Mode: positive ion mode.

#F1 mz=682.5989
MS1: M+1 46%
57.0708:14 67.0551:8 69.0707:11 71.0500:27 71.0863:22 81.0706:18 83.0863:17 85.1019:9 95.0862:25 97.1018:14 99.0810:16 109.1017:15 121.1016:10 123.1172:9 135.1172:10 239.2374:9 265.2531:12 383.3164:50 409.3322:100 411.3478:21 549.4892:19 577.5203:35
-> Level 3: TG 38:1 | C41H76O6 | [M+NH4]+. RT 15.2 min. CE 27.5.
Peak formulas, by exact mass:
- 57.0708 C4H9+
- 67.0551 C5H7+
- 69.0707 C5H9+
- 71.0500 C4H7O+
- 71.0863 C5H11+
- 81.0706 C6H9+
- 83.0863 C6H11+
- 85.1019 C6H13+
- 95.0862 C7H11+
- 97.1018 C7H13+
- 99.0810 C6H11O+
- 109.1017 C8H13+
- 121.1016 C9H13+
- 123.1172 C9H15+
- 135.1172 C10H15+
- 239.2374 C16H31O+
- 265.2531 C18H33O+
- 383.3164 C23H43O4+
- 409.3322 C25H45O4+
- 411.3478 C25H47O4+
- 549.4892 C35H65O4+
- 577.5203 C37H69O4+

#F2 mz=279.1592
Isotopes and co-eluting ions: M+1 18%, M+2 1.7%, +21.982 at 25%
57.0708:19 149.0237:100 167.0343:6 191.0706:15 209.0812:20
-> Likely formula C16H22O4 ([M+H]+, ion C16H23O4+). Class: Benzene and substituted derivatives. Estimated probability 0.96. RT 15.2 min. CE 27.5.
Chance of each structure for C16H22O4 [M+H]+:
- 0.06 2-O-pentan-2-yl 1-O-propyl benzene-1,2-dicarboxylate, CCCOC(=O)c1ccccc1C(=O)OC(C)CCC
- 0.04 Dibutyl phthalate, CCCCOC(=O)c1ccccc1C(=O)OCCCC
- 0.03 Diisobutyl phthalate, CC(C)COC(=O)c1ccccc1C(=O)OCC(C)C
- 0.87 not listed
Peak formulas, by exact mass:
- 57.0708 C4H9+
- 149.0237 C8H5O3+
- 167.0343 C8H7O4+
- 191.0706 C11H11O3+ (C5H12O lost)
- 209.0812 C11H13O4+ (C5H10 lost)

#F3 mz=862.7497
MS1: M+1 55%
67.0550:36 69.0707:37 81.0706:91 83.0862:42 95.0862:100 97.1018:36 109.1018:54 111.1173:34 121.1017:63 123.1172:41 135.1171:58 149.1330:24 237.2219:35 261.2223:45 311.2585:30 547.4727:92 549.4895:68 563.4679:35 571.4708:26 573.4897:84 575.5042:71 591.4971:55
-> Tentative composition C53H100NO7+. RT 15.3 min. CE 27.5.
Peak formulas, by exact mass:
- 67.0550 C5H7+
- 69.0707 C5H9+
- 81.0706 C6H9+
- 83.0862 C6H11+
- 95.0862 C7H11+
- 97.1018 C7H13+
- 109.1018 C8H13+
- 111.1173 C8H15+
- 121.1017 C9H13+
- 123.1172 C9H15+
- 135.1171 C10H15+
- 149.1330 C11H17+
- 237.2219 C16H29O+
- 261.2223 C18H29O+
- 311.2585 C19H35O3+
- 547.4727 C35H63O4+
- 549.4895 C35H65O4+
- 563.4679 C35H63O5+
- 573.4897 C37H65O4+
- 575.5042 C37H67O4+

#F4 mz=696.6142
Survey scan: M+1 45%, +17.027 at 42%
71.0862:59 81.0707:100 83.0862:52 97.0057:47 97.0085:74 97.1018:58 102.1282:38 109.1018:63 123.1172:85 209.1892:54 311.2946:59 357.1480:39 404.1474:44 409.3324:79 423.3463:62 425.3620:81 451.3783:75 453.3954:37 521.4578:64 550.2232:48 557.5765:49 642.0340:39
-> Tentative composition C42H82NO6+. Estimated probability 0.84. RT 15.3 min. CE 27.5.
Peak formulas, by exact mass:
- 71.0862 C5H11+
- 81.0707 C6H9+
- 83.0862 C6H11+
- 97.1018 C7H13+
- 109.1018 C8H13+
- 123.1172 C9H15+
- 311.2946 C20H39O2+
- 409.3324 C25H45O4+
- 451.3783 C28H51O4+
- 453.3954 C28H53O4+
- 521.4578 C33H61O4+

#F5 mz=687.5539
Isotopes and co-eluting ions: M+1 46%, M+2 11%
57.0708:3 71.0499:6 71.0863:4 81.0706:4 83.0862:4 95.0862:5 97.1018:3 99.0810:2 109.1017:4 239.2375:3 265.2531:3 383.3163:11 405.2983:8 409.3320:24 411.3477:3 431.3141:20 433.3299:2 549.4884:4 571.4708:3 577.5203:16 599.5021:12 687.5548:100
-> Likely formula C41H76O6 ([M+Na]+, ion C41H76NaO6+). Class: Glycerolipids. Estimated probability 1.00. RT 15.3 min. CE 27.5.
Peak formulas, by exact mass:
- 57.0708 C4H9+
- 71.0499 C4H7O+
- 71.0863 C5H11+
- 81.0706 C6H9+
- 83.0862 C6H11+
- 95.0862 C7H11+
- 97.1018 C7H13+
- 99.0810 C6H11O+
- 109.1017 C8H13+
- 239.2375 C16H31O+
- 265.2531 C18H33O+
- 405.2983 C23H42NaO4+
- 431.3141 C25H44NaO4+
- 433.3299 C25H46NaO4+
- 571.4708 C35H64NaO4+
- 599.5021 C37H68NaO4+ (C4H8O2 lost)
- 687.5548 precursor

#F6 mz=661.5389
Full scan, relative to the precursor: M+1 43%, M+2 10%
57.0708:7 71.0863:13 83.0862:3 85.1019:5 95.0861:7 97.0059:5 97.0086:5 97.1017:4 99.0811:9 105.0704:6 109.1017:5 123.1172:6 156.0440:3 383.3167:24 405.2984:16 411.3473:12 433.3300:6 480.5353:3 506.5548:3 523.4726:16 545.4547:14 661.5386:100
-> Tentative composition C39H74NaO6+. RT 15.3 min. CE 27.5.
Peak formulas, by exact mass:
- 57.0708 C4H9+
- 71.0863 C5H11+
- 83.0862 C6H11+
- 85.1019 C6H13+
- 95.0861 C7H11+
- 97.1017 C7H13+
- 99.0811 C6H11O+
- 105.0704 C8H9+
- 109.1017 C8H13+
- 123.1172 C9H15+
- 405.2984 C23H42NaO4+
- 433.3300 C25H46NaO4+
- 545.4547 C33H62NaO4+
- 661.5386 precursor

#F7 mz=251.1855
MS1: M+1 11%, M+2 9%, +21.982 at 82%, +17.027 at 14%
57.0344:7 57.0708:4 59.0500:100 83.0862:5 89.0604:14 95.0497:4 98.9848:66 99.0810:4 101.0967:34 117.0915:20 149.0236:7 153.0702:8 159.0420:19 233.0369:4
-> Likely formula C12H26O5 ([M+H]+, ion C12H27O5+). Estimated probability 0.98. RT 15.3 min. CE 27.5.
Chance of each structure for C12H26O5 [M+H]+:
- 0.31 Tetrapropylene glycol, CC(O)COC(C)COC(C)COC(C)CO
- 0.06 1-[2-[2-(2-hydroxypropoxy)propoxy]propoxy]propan-2-ol, CC(O)COCC(C)OCC(C)OCC(C)O
- 0.05 3-[3-[3-(3-hydroxypropoxy)propoxy]propoxy]propan-1-ol, OCCCOCCCOCCCOCCCO
- 0.03 CC(O)COC(C)COCC(C)OCC(C)O
- 0.55 not listed
Peak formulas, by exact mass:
- 57.0344 C3H5O+
- 57.0708 C4H9+
- 59.0500 C3H7O+
- 83.0862 C6H11+
- 89.0604 C4H9O2+
- 95.0497 C6H7O+
- 99.0810 C6H11O+
- 101.0967 C6H13O+
- 117.0915 C6H13O2+

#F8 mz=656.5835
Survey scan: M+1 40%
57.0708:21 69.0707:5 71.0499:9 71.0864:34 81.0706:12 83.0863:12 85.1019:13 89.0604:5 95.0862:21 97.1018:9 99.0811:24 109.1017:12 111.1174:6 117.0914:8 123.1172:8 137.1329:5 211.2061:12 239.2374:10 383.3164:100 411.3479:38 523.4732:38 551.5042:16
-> Level 3: TG 36:0 | C39H74O6 | [M+NH4]+. Only the total of carbons and double bonds is known. RT 15.3 min. CE 27.5.
Peak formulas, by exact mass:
- 57.0708 C4H9+
- 69.0707 C5H9+
- 71.0499 C4H7O+
- 71.0864 C5H11+
- 81.0706 C6H9+
- 83.0863 C6H11+
- 85.1019 C6H13+
- 95.0862 C7H11+
- 97.1018 C7H13+
- 99.0811 C6H11O+
- 109.1017 C8H13+
- 111.1174 C8H15+
- 117.0914 C6H13O2+
- 123.1172 C9H15+
- 137.1329 C10H17+
- 211.2061 C14H27O+
- 239.2374 C16H31O+
- 383.3164 C23H43O4+
- 411.3479 C25H47O4+
- 523.4732 C33H63O4+
- 551.5042 C35H67O4+

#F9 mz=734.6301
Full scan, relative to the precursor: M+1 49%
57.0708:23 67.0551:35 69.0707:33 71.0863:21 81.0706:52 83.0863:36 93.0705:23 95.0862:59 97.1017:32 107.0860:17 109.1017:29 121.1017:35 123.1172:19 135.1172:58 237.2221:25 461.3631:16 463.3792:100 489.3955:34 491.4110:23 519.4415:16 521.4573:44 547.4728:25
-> Lipid: TG 42:3 (C45H80O6, [M+NH4]+). Only the total of carbons and double bonds is known. RT 15.3 min. CE 27.5.
Peak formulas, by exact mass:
- 57.0708 C4H9+
- 67.0551 C5H7+
- 69.0707 C5H9+
- 71.0863 C5H11+
- 81.0706 C6H9+
- 83.0863 C6H11+
- 93.0705 C7H9+
- 95.0862 C7H11+
- 97.1017 C7H13+
- 107.0860 C8H11+
- 109.1017 C8H13+
- 121.1017 C9H13+
- 123.1172 C9H15+
- 135.1172 C10H15+
- 237.2221 C16H29O+
- 461.3631 C29H49O4+
- 463.3792 C29H51O4+
- 489.3955 C31H53O4+
- 491.4110 C31H55O4+
- 519.4415 C33H59O4+
- 521.4573 C33H61O4+
- 547.4728 C35H63O4+

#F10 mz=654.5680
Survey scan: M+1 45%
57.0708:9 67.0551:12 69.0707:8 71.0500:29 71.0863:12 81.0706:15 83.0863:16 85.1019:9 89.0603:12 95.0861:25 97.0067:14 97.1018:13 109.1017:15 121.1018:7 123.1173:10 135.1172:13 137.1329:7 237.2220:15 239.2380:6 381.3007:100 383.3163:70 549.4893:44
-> Likely formula C39H72O6 ([M+NH4]+, ion C39H76NO6+). Class: Glycerolipids. Estimated probability 0.98. RT 15.3 min. CE 27.5.
Peak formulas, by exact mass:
- 57.0708 C4H9+
- 67.0551 C5H7+
- 69.0707 C5H9+
- 71.0500 C4H7O+
- 71.0863 C5H11+
- 81.0706 C6H9+
- 83.0863 C6H11+
- 85.1019 C6H13+
- 95.0861 C7H11+
- 97.1018 C7H13+
- 109.1017 C8H13+
- 121.1018 C9H13+
- 123.1173 C9H15+
- 135.1172 C10H15+
- 137.1329 C10H17+
- 237.2220 C16H29O+
- 239.2380 C16H31O+
- 381.3007 C23H41O4+
- 383.3163 C23H43O4+
- 549.4893 C35H65O4+

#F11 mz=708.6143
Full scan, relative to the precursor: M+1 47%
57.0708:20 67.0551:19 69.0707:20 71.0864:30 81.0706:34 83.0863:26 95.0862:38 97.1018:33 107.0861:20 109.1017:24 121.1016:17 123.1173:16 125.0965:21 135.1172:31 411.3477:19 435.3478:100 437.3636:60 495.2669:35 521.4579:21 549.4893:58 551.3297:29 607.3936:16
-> triacylglycerol; TG 40:2; C43H78O6; [M+NH4]+. RT 15.4 min. CE 27.5.
Peak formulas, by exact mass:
- 57.0708 C4H9+
- 67.0551 C5H7+
- 69.0707 C5H9+
- 71.0864 C5H11+
- 81.0706 C6H9+
- 83.0863 C6H11+
- 95.0862 C7H11+
- 97.1018 C7H13+
- 107.0861 C8H11+
- 109.1017 C8H13+
- 121.1016 C9H13+
- 123.1173 C9H15+
- 125.0965 C8H13O+
- 135.1172 C10H15+
- 411.3477 C25H47O4+
- 435.3478 C27H47O4+
- 437.3636 C27H49O4+
- 521.4579 C33H61O4+
- 549.4893 C35H65O4+

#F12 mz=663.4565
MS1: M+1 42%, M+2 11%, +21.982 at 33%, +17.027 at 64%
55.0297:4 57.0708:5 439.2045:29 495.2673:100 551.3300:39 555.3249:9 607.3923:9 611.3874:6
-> [M+H]+ of Tris(2,4-di-tert-butylphenyl)phosphate (C42H63O4P); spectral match. CC(C)(C)c1ccc(OP(=O)(Oc2ccc(C(C)(C)C)cc2C(C)(C)C)Oc2ccc(C(C)(C)C)cc2C(C)(C)C)c(C(C)(C)C)c1 Stereochemistry is not determined. RT 15.4 min. CE 27.5.
Peak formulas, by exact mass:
- 439.2045 C26H32O4P+
- 495.2673 C30H40O4P+
- 551.3300 C34H48O4P+
- 607.3923 C38H56O4P+ (C4H8 lost)

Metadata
Species: Homo sapiens
Acquired on: Thermo Q Exactive Orbitrap
Study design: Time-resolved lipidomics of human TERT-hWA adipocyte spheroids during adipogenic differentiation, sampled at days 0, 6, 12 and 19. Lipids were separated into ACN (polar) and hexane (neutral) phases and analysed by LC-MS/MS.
Treatment: adipogenic differentiation cocktail
Material: Adipocyte spheroids
Method: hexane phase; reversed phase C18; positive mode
Time: day 12
Extract: hexane phase
Strain: TERT-hWA
Data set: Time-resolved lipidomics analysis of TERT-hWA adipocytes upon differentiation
